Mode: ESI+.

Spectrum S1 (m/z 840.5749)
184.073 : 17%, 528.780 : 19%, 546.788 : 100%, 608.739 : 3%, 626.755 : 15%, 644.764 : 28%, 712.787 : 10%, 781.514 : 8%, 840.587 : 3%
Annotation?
No confident match or formula. Elutes at 996 s.

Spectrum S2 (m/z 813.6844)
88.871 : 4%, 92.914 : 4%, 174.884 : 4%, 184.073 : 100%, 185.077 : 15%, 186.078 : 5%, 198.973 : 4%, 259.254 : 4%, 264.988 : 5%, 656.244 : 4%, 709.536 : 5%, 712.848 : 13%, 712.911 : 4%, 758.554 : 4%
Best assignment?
SM 42:2;O2, C47H93N2O6P, [M+H]+; sphingomyelin by its class-specific fragments. Elutes at 997 s.

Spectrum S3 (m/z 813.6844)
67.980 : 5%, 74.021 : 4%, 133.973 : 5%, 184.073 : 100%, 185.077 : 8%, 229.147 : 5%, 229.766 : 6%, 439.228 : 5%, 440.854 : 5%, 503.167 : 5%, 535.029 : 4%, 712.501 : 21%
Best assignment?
Fragments are those of a sphingomyelin. Mass fits SM 42:2;O2, C47H93N2O6P, as [M+H]+. Elutes at 1000 s.

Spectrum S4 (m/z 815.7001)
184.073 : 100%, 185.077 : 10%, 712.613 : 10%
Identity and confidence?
Level 3: SM 42:1;O2 | C47H95N2O6P | [M+H]+. Elutes at 1003 s.

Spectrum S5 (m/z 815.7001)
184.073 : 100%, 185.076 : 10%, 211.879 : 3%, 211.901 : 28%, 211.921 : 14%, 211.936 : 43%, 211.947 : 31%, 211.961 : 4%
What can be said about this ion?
SM 42:1;O2, C47H95N2O6P, [M+H]+; sphingomyelin by its class-specific fragments. Elutes at 1006 s.

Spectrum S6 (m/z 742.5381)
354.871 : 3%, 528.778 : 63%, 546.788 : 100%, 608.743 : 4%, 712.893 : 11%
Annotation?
No annotation. Elutes at 1007 s.

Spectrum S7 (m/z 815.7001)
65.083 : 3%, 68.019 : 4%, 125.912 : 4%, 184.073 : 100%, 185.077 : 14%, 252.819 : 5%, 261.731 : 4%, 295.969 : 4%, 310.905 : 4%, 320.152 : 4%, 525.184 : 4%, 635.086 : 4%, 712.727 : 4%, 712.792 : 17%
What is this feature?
SM 42:1;O2, C47H95N2O6P, [M+H]+; sphingomyelin by its class-specific fragments. Only the total of carbons and double bonds is known. Elutes at 1009 s.

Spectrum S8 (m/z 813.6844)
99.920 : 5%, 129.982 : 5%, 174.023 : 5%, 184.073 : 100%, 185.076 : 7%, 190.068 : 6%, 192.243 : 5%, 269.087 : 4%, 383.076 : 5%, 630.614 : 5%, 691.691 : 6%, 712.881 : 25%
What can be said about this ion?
Level 3: SM 42:2;O2 | C47H93N2O6P | [M+H]+. Elutes at 1009 s.

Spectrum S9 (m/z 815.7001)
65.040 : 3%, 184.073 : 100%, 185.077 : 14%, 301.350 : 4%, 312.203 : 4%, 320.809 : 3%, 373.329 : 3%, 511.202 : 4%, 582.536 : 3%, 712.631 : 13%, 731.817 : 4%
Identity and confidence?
Lipid: SM 42:1;O2 (C47H95N2O6P, [M+H]+). Elutes at 1015 s.

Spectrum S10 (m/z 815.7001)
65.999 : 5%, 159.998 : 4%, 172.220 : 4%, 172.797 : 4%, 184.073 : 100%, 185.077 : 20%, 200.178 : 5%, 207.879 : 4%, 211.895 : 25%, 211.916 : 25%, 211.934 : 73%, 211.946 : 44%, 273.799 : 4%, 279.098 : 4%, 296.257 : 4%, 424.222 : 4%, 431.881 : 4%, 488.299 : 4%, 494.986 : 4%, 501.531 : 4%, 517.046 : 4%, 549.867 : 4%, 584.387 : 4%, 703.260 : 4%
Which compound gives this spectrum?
[M+H]+ of SM 42:1;O2, C47H95N2O6P (rule-based lipid annotation). Only the total of carbons and double bonds is known. Elutes at 1018 s.

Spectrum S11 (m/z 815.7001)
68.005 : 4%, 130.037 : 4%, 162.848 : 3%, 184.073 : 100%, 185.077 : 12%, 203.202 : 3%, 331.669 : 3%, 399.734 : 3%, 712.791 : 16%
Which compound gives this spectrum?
sphingomyelin; SM 42:1;O2; C47H95N2O6P; [M+H]+. Elutes at 1022 s.

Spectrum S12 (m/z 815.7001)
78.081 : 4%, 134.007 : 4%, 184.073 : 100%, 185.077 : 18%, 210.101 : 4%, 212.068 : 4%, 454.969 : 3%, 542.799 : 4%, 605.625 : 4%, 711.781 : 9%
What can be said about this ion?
sphingomyelin; SM 42:1;O2; C47H95N2O6P; [M+H]+. Elutes at 1025 s.

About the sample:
Organism: Saccharomyces cerevisiae
Mass spectrometer: Q Exactive
Method: LC-MS PRM, Q Exactive HF, C18 reverse phase
Material: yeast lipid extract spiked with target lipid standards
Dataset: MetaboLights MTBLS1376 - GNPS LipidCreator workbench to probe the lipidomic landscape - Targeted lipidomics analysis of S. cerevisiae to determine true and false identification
Keywords: GNPS Metabolomics MetaboLights
